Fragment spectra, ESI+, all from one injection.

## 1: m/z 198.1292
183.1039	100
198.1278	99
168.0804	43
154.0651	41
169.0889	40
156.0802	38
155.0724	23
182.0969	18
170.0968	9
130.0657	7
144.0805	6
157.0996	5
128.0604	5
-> The ion is C14H16N+. Confidence 0.99. Retention 427 s.

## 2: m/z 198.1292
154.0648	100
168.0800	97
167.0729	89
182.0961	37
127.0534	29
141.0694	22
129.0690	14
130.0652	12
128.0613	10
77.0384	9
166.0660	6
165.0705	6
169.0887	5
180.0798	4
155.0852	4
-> The ion is C14H16N+. Confidence 0.94. Retention 428 s.

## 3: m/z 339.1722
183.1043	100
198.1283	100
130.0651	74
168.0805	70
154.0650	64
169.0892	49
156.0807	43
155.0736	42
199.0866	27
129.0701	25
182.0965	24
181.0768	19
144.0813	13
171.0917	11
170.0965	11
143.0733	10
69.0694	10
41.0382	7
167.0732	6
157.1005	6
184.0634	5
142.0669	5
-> Ion C20H23N2O3+, likely [M+H]+ of C20H22N2O3; structure open. Confidence 0.99. Retention 428 s.
Possible structures for C20H22N2O3 [M+H]+ (probability): 0.30 CC(=O)C1=C(O)C(Cc2c[nH]c3cccc(CC=C(C)C)c23)N=C1O | 0.15 CC(O)=C1C(=O)C2C3C4CNc5cccc(c54)CC3C(C)(C)N2C1=O | 0.06 CC(=O)C1=C(O)C2c3c[nH]c4cccc(c34)CC2C(C)(C)N(C)C1=O | 0.49 other

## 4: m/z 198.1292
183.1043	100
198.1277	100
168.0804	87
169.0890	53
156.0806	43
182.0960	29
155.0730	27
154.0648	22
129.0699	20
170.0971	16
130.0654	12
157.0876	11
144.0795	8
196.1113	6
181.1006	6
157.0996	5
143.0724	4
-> The ion is C14H16N+. Confidence 0.99. Retention 429 s.

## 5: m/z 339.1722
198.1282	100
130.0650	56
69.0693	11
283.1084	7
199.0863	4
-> The ion is C20H23N2O3+. Confidence 0.99. Retention 431 s.

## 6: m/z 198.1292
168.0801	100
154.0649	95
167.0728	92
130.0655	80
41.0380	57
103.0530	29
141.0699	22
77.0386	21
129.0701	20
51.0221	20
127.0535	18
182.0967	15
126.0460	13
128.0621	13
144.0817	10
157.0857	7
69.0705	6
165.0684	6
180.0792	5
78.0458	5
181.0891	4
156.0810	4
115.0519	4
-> The ion is C14H16N+. Confidence 0.94. Retention 431 s.

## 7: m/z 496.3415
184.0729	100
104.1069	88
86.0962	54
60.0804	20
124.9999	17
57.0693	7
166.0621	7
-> LPC 16:0, C24H50NO7P, [M+H]+; lysophosphatidylcholine by its class-specific fragments. The spectrum gives chain length, not branching or attachment site. Retention 431 s.

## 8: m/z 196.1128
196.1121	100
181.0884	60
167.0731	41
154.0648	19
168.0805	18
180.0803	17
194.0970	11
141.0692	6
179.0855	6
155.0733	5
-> The ion is C14H14N+. Confidence 0.99. Retention 435 s.

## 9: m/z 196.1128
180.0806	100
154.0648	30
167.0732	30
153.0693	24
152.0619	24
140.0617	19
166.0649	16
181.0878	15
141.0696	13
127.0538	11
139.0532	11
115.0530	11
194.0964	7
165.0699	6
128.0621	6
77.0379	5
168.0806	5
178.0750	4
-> The ion is C14H14N+. Confidence 0.98. Retention 435 s.

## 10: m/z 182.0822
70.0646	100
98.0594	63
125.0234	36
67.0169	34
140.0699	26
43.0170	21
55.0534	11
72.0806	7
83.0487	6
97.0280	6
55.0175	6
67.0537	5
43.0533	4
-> The ion is C9H12NO3+. Confidence 1.00. Retention 435 s.

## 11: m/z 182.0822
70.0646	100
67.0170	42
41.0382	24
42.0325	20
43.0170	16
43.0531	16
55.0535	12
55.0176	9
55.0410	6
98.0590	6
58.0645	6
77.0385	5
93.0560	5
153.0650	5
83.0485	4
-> Ion C9H12NO3+, likely [M+H]+ of C9H11NO3; structure open. Confidence 0.91. Retention 435 s.
Possible structures for C9H11NO3 [M+H]+ (probability): 0.49 3-(dimethylaminomethylidene)-6-methylpyran-2,4-dione, CC1=CC(=O)C(=CN(C)C)C(=O)O1 | 0.51 other

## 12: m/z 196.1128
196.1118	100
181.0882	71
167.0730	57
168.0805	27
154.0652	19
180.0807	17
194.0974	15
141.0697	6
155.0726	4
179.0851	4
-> The ion is C14H14N+. Confidence 0.99. Retention 437 s.

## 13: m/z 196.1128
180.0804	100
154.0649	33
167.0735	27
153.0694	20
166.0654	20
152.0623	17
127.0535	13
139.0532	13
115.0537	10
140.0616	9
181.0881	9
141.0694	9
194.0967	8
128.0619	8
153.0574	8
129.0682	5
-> The ion is C14H14N+. Confidence 0.98. Retention 437 s.

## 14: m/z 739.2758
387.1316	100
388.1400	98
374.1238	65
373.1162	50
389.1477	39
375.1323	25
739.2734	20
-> Not annotated. Retention 445 s.

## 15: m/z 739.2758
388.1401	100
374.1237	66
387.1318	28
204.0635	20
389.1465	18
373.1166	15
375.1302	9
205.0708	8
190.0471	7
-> Unknown. Retention 445 s.

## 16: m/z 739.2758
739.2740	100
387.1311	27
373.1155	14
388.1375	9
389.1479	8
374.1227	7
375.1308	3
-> Unassigned. Retention 446 s.

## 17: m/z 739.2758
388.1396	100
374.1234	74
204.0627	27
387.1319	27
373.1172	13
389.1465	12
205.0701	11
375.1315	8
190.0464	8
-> Unknown. Retention 446 s.

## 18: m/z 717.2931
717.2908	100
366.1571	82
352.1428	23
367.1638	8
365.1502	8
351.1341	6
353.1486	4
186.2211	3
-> Unassigned. Retention 447 s.

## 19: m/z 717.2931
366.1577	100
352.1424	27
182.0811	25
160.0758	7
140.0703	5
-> Not annotated. Retention 447 s.

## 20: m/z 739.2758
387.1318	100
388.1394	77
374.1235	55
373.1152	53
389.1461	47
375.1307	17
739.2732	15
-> No annotation. Retention 448 s.

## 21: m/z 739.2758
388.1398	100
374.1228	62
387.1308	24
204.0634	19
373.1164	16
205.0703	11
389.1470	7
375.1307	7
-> Unassigned. Retention 449 s.

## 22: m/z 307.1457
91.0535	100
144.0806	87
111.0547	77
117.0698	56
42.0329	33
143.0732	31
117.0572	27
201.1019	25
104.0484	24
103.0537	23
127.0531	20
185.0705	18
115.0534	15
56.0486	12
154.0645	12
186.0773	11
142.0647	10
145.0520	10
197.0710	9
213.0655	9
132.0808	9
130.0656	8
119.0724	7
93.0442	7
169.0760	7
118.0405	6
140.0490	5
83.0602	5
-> Ion C19H19N2O2+, likely [M+H]+ of C19H18N2O2; structure open. Confidence 0.98. Retention 449 s.
Possible structures for C19H18N2O2 [M+H]+ (probability): 0.36 COc1nc(Cc2ccccc2)c(=O)[nH]c1Cc1ccccc1 | 0.04 Cn1c(Cc2ccccc2)c(O)nc(Cc2ccccc2)c1=O (in silico) | 0.60 other

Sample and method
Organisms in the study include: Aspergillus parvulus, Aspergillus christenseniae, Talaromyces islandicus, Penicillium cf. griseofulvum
MS platform: 6545 Q-TOF LC/MS
Data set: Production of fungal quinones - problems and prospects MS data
